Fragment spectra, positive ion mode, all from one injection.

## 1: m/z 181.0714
138.0655 100 C6H8N3O+ loss of HNCO
181.0720 30 precursor
110.0719 23 C5H8N3+ loss of C2HNO2
122.0582 22 C5H6N4+•
124.0400 20
163.0625 18
113.0349 12 C4H5N2O2+ loss of C3H4N2
139.0688 11
108.0582 10
123.0416 9
137.0820 9 C6H9N4+ loss of CO2
134.0612 8
83.0639 5
Assignment: Level 3: C7H8N4O2 | [M+H]+ | Theobromine or isomer | Cn1cnc2c1c(=O)[nH]c(=O)n2C. Class: Organoheterocyclic compounds > Imidazopyrimidines. Elutes at 0.7 min.

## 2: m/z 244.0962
123.0438 100 C7H7O2+
108.0446 93 C6H6NO+
244.0964 85 precursor
122.0598 23 C7H8NO+
126.0544 10 C6H8NO2+
109.0488 8
124.0469 7
134.0587 7 C8H8NO+
105.0340 3
215.0579 2
137.0569 2
133.0524 2
226.0829 1
80.0508 1
Assignment: Likely formula C14H13NO3 ([M+H]+, ion C14H14NO3+). Elutes at 0.7 min.

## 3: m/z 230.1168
215.0937 100 C13H13NO2+•
230.1172 58 precursor
200.0699 33 C12H10NO2+ loss of C2H6
216.0962 11
172.0755 7 C11H10NO+ loss of C3H6O
201.0733 4
154.0662 3
214.0859 3
182.0608 2
144.0787 1
137.0609 1
Assignment: Likely formula C14H15NO2 ([M+H]+, ion C14H16NO2+). Elutes at 0.7 min.

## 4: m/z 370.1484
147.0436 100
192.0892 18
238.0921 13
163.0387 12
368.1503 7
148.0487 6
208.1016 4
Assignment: Unknown. Elutes at 0.8 min.

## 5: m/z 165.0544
89.0391 100 C7H5+ loss of C2H4O3
135.0441 42 C8H7O2+ loss of CH2O
117.0323 37 C8H5O+ loss of CH4O2
90.0429 17
136.0487 10
122.0614 8
136.0776 7
63.0253 6
118.0331 6
105.0483 5
Assignment: The ion is C9H9O3+. Elutes at 0.9 min.

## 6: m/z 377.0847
163.0387 100 C9H7O3+
215.0520 27 C7H12NaO6+
135.0435 26 C8H7O2+
377.0841 20 precursor
145.0278 16 C9H5O2+
164.0411 13
185.0193 11 C9H6NaO3+
359.0762 10
197.0412 7 C7H10NaO5+
146.0293 7
273.0272 6
216.0552 5
117.0338 5 C8H5O+
217.0495 4
Assignment: C16H18O9, [M+Na]+: Chlorogenic Acid or an isomer (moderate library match). O=C(C=Cc1ccc(O)c(O)c1)OC1CC(O)(C(=O)O)CC(O)C1O Alternative with the same formula: Cryptochlorogenic acid (O=C(C=Cc1ccc(O)c(O)c1)OC1C(O)CC(O)(C(=O)O)CC1O). (Organic oxygen compounds > Organooxygen compounds). Elutes at 0.9 min.

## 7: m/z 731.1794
377.0845 100
163.0382 21 C9H7O3+
378.0867 18
215.0522 11 C7H12NaO6+
185.0208 6 C9H6NaO3+
359.0740 4
379.0916 4
164.0423 4
197.0411 3
429.0685 2
216.0556 1
411.0596 1
Assignment: The ion is C32H36NaO18+. Likely class: Organooxygen compounds. Elutes at 0.9 min.

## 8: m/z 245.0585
142.0312 100 C6H8NOS+
114.0372 24 C5H8NS+
108.0448 17 C6H6NO+
80.0495 9 C5H6N+
143.0330 7
144.0270 5
135.0444 5 C8H7O2+
97.0113 4 C5H5S+
98.0067 3
96.0447 3
198.0909 3
170.0281 3
124.9924 2
126.0546 2
Assignment: Likely formula C9H12N2O4S ([M+H]+, ion C9H13N2O4S+). Likely class: Carboxylic acids and derivatives. Elutes at 0.9 min.
Structure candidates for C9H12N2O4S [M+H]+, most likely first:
- O=C(O)CNC(=O)C1CSC2CCC(=O)N21 (in silico) (0.10)
- O=C(O)CNC(=O)C12CCC(=O)N1CCS2 (in silico) (0.05)
- none of these (0.85)

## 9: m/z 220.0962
220.0965 100 precursor
178.0492 61 C9H8NO3+ loss of C3H6
164.0702 55 C9H10NO2+ loss of C3H4O
151.0612 14
176.0694 13 C10H10NO2+ loss of C2H4O
177.0776 10 C10H11NO2+•
218.0820 7
179.0517 6
192.0983 6
152.0682 5
148.0743 4 C9H10NO+ loss of C3H4O2
150.0540 4 C8H8NO2+ loss of C4H6O
174.0925 4
165.0761 3
Assignment: The ion is C12H14NO3+. Elutes at 1.0 min.

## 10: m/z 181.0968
133.0756 100 C8H9N2+ loss of CH4O2
121.0758 61 C7H9N2+ loss of C2H4O2
122.0826 29 C7H10N2+•
135.0913 11 C8H11N2+ loss of CH2O2
134.0781 9
109.0763 6 C6H9N2+ loss of C3H4O2
108.0680 5
125.0702 5 C6H9N2O+ loss of C3H4O
150.0785 4
120.0690 4
123.0920 3
145.0758 3
132.0684 2
107.0590 2
Assignment: The ion is C9H13N2O2+. Elutes at 1.1 min.

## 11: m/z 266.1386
207.0647 100 C11H11O4+ (piece *CCOC(=O)C=Cc1ccc(O)c(O)c1)
163.0383 96 C9H7O3+ caffeoyl acylium
135.0438 15 C8H7O2+ (piece *C=Cc1ccc(O)c(O)c1)
145.0272 15 C9H5O2+
208.0691 11
164.0413 9
117.0334 5 C8H5O+
209.0733 2
165.0428 2
146.0302 1
Assignment: Level 2: Caffeoylcholine | C14H20NO4 | [M]+ | C[N+](C)(C)CCOC(=O)C=Cc1ccc(O)c(O)c1. Elutes at 1.1 min.

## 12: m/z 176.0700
108.0445 100 C6H6NO+ loss of C4H4O
133.0524 36 C8H7NO+•
148.0748 17 C9H10NO+ loss of CO
146.0610 12
126.0545 9 C6H8NO2+ loss of C4H2
147.0654 9
109.0471 8
176.0679 7
80.0520 6
134.0609 4
81.0330 4
149.0701 4
Assignment: Likely formula C10H9NO2 ([M+H]+, ion C10H10NO2+). Elutes at 1.1 min.
Structure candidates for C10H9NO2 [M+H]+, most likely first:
- Oc1ccc(Cc2ccco2)nc1 (in silico) (0.17)
- none of these (0.83)

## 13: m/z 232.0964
232.0959 100 precursor
188.0698 28 C11H10NO2+ loss of C2H4O
151.0623 14 C8H9NO2+•
144.0809 10 C10H10N+ loss of C3H4O3
138.0545 8 C7H8NO2+ loss of C6H6O
189.0741 7
217.0729 7 C12H11NO3+•
95.0486 6 C6H7O+
216.0630 4
190.0798 3
172.0749 3 C11H10NO+ loss of C2H4O2
188.1061 3 C12H14NO+ loss of CO2
169.0332 3
204.1012 3 C12H14NO2+ loss of CO
Assignment: The ion is C13H14NO3+. Elutes at 1.5 min.

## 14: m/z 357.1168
163.0386 100 C9H7O3+
165.0529 19
135.0443 15 C8H7O2+
123.0436 13 C7H7O2+
145.0278 11 C9H5O2+
164.0418 11
117.0340 3
111.0441 3
136.0475 2
166.0576 2
146.0291 1
89.0377 1
147.0471 1
107.0495 1
Assignment: Likely formula C16H20O9 ([M+H]+, ion C16H21O9+). Elutes at 1.5 min.

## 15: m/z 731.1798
377.0845 100
163.0378 19 C9H7O3+
378.0860 18
379.0984 7 C16H20NaO9+
215.0520 4
359.0750 3
585.1144 2
731.1880 2
197.0396 2
395.0931 2
411.0575 2
374.0747 2
185.0227 1
164.0431 1
Assignment: The ion is C32H36NaO18+. Likely class: Organooxygen compounds. Elutes at 1.6 min.

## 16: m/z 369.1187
177.0538 100 C10H9O3+
145.0286 43 C9H5O2+
163.0389 31 C9H7O3+
135.0426 10
149.0566 9
192.0855 9
238.0932 7
117.0324 5 C8H5O+
150.0645 4
164.0479 4
Assignment: 3-O-Feruloylquinic acid, COc1cc(C=CC(=O)OC2CC(O)(C(=O)O)CC(O)C2O)ccc1O or a close isomer (C17H20O9, [M+H]+). Likely class: Organooxygen compounds. Elutes at 1.8 min.
Structure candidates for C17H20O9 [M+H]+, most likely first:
- 3-O-Feruloylquinic acid, COc1cc(C=CC(=O)OC2CC(O)(C(=O)O)CC(O)C2O)ccc1O (0.41)
- COc1ccc(C=CC(=O)OC2CC(O)(C(=O)O)CC(O)C2O)cc1O (0.08)
- 4-Feruloylquinic acid, COc1cc(C=CC(=O)OC2C(O)CC(O)(C(=O)O)CC2O)ccc1O (0.04)
- none of these (0.47)

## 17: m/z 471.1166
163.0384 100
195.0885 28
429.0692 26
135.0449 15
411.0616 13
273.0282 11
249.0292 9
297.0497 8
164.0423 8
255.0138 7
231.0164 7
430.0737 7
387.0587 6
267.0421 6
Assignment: Not annotated. Elutes at 2.1 min.

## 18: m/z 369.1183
177.0543 100 C10H9O3+
145.0282 69 C9H5O2+
117.0341 13 C8H5O+
146.0303 7
178.0568 6
179.0704 5 C10H11O3+
149.0637 5
163.0394 4 C9H7O3+
Assignment: 3-O-Feruloylquinic acid, COc1cc(C=CC(=O)OC2CC(O)(C(=O)O)CC(O)C2O)ccc1O or a close isomer (C17H20O9, [M+H]+). Likely class: Organooxygen compounds. Elutes at 2.4 min.
Structure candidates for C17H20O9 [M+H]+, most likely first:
- 3-O-Feruloylquinic acid, COc1cc(C=CC(=O)OC2CC(O)(C(=O)O)CC(O)C2O)ccc1O (0.34)
- COc1ccc(C=CC(=O)OC2CC(O)(C(=O)O)CC(O)C2O)cc1O (0.08)
- 4-Feruloylquinic acid, COc1cc(C=CC(=O)OC2C(O)CC(O)(C(=O)O)CC2O)ccc1O (0.04)
- none of these (0.54)

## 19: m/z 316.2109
102.0911 100 C5H12NO+
123.1164 26 C9H15+
316.2110 23 precursor
128.1071 13 C7H14NO+
115.0387 10 C5H7O3+
103.0944 9
81.0703 7 C6H9+
95.0872 6
124.1222 6
84.0794 5
Assignment: Likely formula C16H29NO5 ([M+H]+, ion C16H30NO5+). Likely class: Fatty Acyls. Elutes at 2.5 min.
Structure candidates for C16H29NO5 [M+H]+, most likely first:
- COC(=O)CCC(=O)OCCN1C(C)(C)CC(O)CC1(C)C (0.11)
- CC1(C)CC(OC(=O)CCCC(=O)O)CC(C)(C)N1CCO (in silico) (0.03)
- COC(=O)CCC(=O)OC1CC(C)(C)N(CCO)C(C)(C)C1 (in silico) (0.03)
- none of these (0.83)

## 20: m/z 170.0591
170.0588 100 precursor
141.0570 68 C10H7N+•
142.0641 16 C10H8N+ loss of CO
143.0654 4
Assignment: The ion is C11H8NO+. Elutes at 2.6 min.

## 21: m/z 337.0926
163.0376 100 C9H7O3+
145.0281 16 C9H5O2+
164.0427 10
135.0436 10 C8H7O2+
111.0435 8 C6H7O2+
149.0117 6
117.0350 6
181.0496 5 C9H9O4+
177.0563 5
147.0477 4
169.0173 3
335.1697 3
Assignment: The ion is C16H17O8+. Likely class: Cinnamic acids and derivatives. Elutes at 2.7 min.

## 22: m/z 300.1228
300.1228 100 precursor
284.0925 15 C16H14NO4+ loss of CH4
285.0979 12 C16H15NO4+•
270.0741 4 C15H12NO4+ loss of C2H6
244.1340 4 C15H18NO2+ loss of C2O2
228.0997 4
298.1408 3
201.1133 3 C13H15NO+•
282.1153 2
193.0494 2 C10H9O4+
272.1354 2
212.0455 2 C13H8O3+•
229.1081 2 C14H15NO2+•
187.0639 2
Assignment: Likely formula C17H17NO4 ([M+H]+, ion C17H18NO4+). Elutes at 3.0 min.
Structure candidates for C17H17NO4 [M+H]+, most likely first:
- Cc1c(-c2cc3cc(N(C)C)ccc3o2)oc(=O)c(C)c1O (0.29)
- Cereolactam, Cc1cc(O)c2c3c(c(O)c4c(c13)OC(C)C4(C)C)NC2=O (0.07)
- CCNc1ccc2oc(-c3oc(=O)c(C)c(O)c3C)cc2c1 (0.03)
- none of these (0.61)

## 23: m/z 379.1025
163.0382 100 C9H7O3+
135.0448 20
145.0280 13 C9H5O2+
164.0408 12
117.0336 9 C8H5O+
199.0585 8 C9H11O5+
139.0379 7 C7H7O3+
189.0529 6
111.0430 5 C6H7O2+
95.0497 3
107.0497 2
Assignment: The ion is C18H19O9+. Elutes at 3.2 min.
Structure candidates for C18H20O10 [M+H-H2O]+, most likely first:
- CC(=O)OC1C(O)CC(O)(C(=O)O)CC1OC(=O)C=Cc1ccc(O)c(O)c1 (0.14)
- CC(=O)OC1CC(O)(C(=O)O)CC(OC(=O)C=Cc2ccc(O)c(O)c2)C1O (0.11)
- none of these (0.75)

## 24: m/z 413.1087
163.0392 100 C9H7O3+
164.0423 21
147.0440 18 C9H7O2+
145.0264 14
135.0444 14 C8H7O2+
219.0636 12 C12H11O4+
177.0538 11 C10H9O3+
410.1606 7
203.0760 6
181.0487 6 C9H9O4+
330.1310 6
394.1513 6
202.0927 5
Assignment: Likely formula C18H20O11 ([M+H]+, ion C18H21O11+). Elutes at 3.2 min.

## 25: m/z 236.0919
148.0388 100 C8H6NO2+ loss of C4H8O2
190.0861 66 C11H12NO2+ loss of CH2O2
162.0907 30 C10H12NO+ loss of C2H2O3
149.0469 27 C8H7NO2+•
120.0435 23 C7H6NO+
147.0673 19 C9H9NO+•
148.0729 15
172.0743 13 C11H10NO+ loss of CH2O2 + H2O
146.0573 9
133.0514 8
134.0583 8
122.0604 7 C7H8NO+
109.0514 5
191.0867 5
Assignment: Likely formula C12H13NO4 ([M+H]+, ion C12H14NO4+). Elutes at 3.3 min.

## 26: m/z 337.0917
163.0385 100 C9H7O3+
135.0438 15 C8H7O2+
145.0279 15 C9H5O2+
164.0416 9
117.0332 4 C8H5O+
181.0484 2
337.0916 1 precursor
136.0464 1
107.0496 1
165.0434 1
111.0444 1
Assignment: Likely formula C16H16O8 ([M+H]+, ion C16H17O8+). Likely class: Cinnamic acids and derivatives. Elutes at 3.3 min.
Structure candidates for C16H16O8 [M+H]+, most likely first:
- Dactylifric acid, O=C(C=Cc1ccc(O)c(O)c1)OC1C=C(C(=O)O)CC(O)C1O (0.14)
- 3-Caffeoylquinic acid lactone, O=C(C=Cc1ccc(O)c(O)c1)OC1CC2(O)CC(OC2=O)C1O (0.09)
- 4-o-caffeoylshikimic acid, O=C(C=Cc1ccc(O)c(O)c1)OC1C(O)C=C(C(=O)O)CC1O (0.07)
- O=C(C=Cc1ccc(O)c(O)c1)OC12CC(O)C(O)C(C1)OC2=O (0.05)
- none of these (0.65)

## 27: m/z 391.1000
177.0542 100 C10H9O3+
391.0996 97 precursor
145.0280 47 C9H5O2+
215.0522 45 C7H12NaO6+
117.0322 21 C8H5O+
199.0352 20 C10H8NaO3+
149.0587 17 C9H9O2+
197.0420 16 C7H10NaO5+
163.0387 13
146.0332 12
178.0585 11
287.0410 9
269.0350 9
373.0895 8 C17H18NaO8+ loss of H2O
Assignment: Level 3: C17H20O9 | [M+Na]+ | 3-O-Feruloylquinic acid or isomer | O=C(C=Cc1ccc(O)c(OC)c1)OC1CC(O)(C(=O)O)CC(O)C1O The isomer Methyl chlorogenate (COC(=O)C1(O)CC(O)C(O)C(OC(=O)C=Cc2ccc(O)c(O)c2)C1) fits about as well. Class: Organic oxygen compounds / Organooxygen compounds. Elutes at 3.4 min.

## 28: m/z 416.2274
202.1077 100 C9H16NO4+
216.1221 98 C10H18NO4+
159.0650 44 C7H11O4+
123.1168 37 C9H15+
145.0477 32
416.2251 21 precursor
163.0380 12 C9H7O3+
115.0394 10 C5H7O3+
203.1088 10
217.1267 10
228.1238 8 C11H18NO4+
99.0455 7
414.2041 6
102.0904 5 C5H12NO+
Assignment: Likely formula C20H33NO8 ([M+H]+, ion C20H34NO8+). Elutes at 3.4 min.
Structure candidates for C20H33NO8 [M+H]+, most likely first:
- COC(=O)CCC(=O)OCCN1C(C)(C)CC(OC(=O)CCC(=O)O)CC1(C)C (in silico) (0.17)
- none of these (0.83)

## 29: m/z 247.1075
120.0796 100 C8H10N+
154.0733 79 C7H10N2O2+•
159.0909 72 C10H11N2+ tryptophan immonium
146.0615 43
188.0705 41 C11H10NO2+ (piece *C(Cc1c[nH]c2ccccc12)C(=O)O)
130.0643 34 C9H8N+ indolylmethyl (quinolinium)
170.0587 30 C11H8NO+ loss of C2H7NO2
132.0809 30 C9H10N+ (piece *Cc1c[nH]c2ccccc12)
103.0529 24 C8H7+
98.0604 24 C5H8NO+
142.0631 16
153.0680 16
144.0804 15 C10H10N+
118.0636 14
Assignment: N-Acetyltryptophan, CC(=O)NC(Cc1c[nH]c2ccccc12)C(=O)O; C13H14N2O3, [M+H]+. No standard was run. Likely class: Carboxylic acids and derivatives. Elutes at 3.6 min.
Structure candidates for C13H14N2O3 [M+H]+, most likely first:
- N-Acetyltryptophan, CC(=O)NC(Cc1c[nH]c2ccccc12)C(=O)O (0.95)
- none of these (0.05)

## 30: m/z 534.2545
136.0755 100 C8H10NO+
240.0971 22 C10H14N3O4+
129.0646 21 C5H9N2O2+
295.1637 16 C15H23N2O4+
212.1022 13 C9H14N3O3+
137.0775 8
163.0390 8 C9H7O3+
358.1394 7 C18H20N3O5+
195.0777 7
177.0527 5
247.1088 5 C13H15N2O3+
296.1735 5 C18H22N3O+
84.0442 5 C4H6NO+
167.0809 5 C8H11N2O2+
Assignment: Likely formula C25H35N5O8 ([M+H]+, ion C25H36N5O8+). Likely class: Polypeptides. Elutes at 3.6 min.
Structure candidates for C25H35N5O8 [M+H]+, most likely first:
- CC(C)CC(NC(=O)C(Cc1ccc(O)cc1)NC(=O)C(CCC(N)=O)NC(=O)C1CCC(=O)N1)C(=O)O (in silico) (0.08)
- CCC(C)C(NC(=O)C(Cc1ccc(O)cc1)NC(=O)C(CCC(N)=O)NC(=O)C1CCC(=O)N1)C(=O)O (in silico) (0.04)
- none of these (0.88)

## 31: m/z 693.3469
693.3453 100 precursor
163.0384 100 C9H7O3+
110.0709 54 C5H8N3+
159.0897 52
155.0927 44 C6H11N4O+
353.1824 27
648.3253 19 C32H42N9O6+ loss of CH3NO
341.1708 17
296.1491 17
676.3132 15
539.2612 14
240.0939 13
324.1478 11 C22H18N3+
164.0415 11
Assignment: Likely formula C33H44N10O7 ([M+H]+, ion C33H45N10O7+). Likely class: Polypeptides. Elutes at 3.7 min.

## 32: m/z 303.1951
211.1475 100 C16H19+ loss of C3H8O3
131.0846 74 C10H11+
119.0854 68 C9H11+
285.1844 44 C19H25O2+ loss of H2O
155.0849 39 C12H11+
105.0700 35 C8H9+
239.1785 33 C18H23+ loss of CH2O2 + H2O
183.1160 33 C14H15+
145.1005 31 C11H13+
157.1012 30 C12H13+
169.1006 29 C13H13+
143.0846 27 C11H11+
229.1216 25 C15H17O2+ loss of C4H10O
197.1316 22 C15H17+
Assignment: The ion is C19H27O3+. Elutes at 3.7 min.

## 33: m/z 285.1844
183.1161 100 C14H15+
239.1787 75 C18H23+ loss of CH2O2
145.1006 55 C11H13+
131.0853 46 C10H11+
211.1474 46 C16H19+ loss of C3H6O2
197.1310 41 C15H17+ loss of C4H8O2
285.1844 41 precursor
155.0854 39 C12H11+
169.1005 38 C13H13+
143.0850 35 C11H11+
157.1004 30 C12H13+
229.1218 28 C15H17O2+ loss of C4H8
105.0697 27 C8H9+
159.1164 27 C12H15+
Assignment: The ion is C19H25O2+. Possibly an in-source product of scan 32. Elutes at 3.7 min.

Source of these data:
Source given for the study: food fermentation metagenome
MS platform: maXis
Preparation in this study: Standard ethanol extraction; C18 reversed-phase UHPLC; Bruker maXis Impact QTOF, positive mode data-dependent MS/MS.
Material: Iced Coffee; Club Med; regular
Beverage type: coffee
Method: C18 UHPLC, positive mode, maXis Impact
Extract: ethanol
Project: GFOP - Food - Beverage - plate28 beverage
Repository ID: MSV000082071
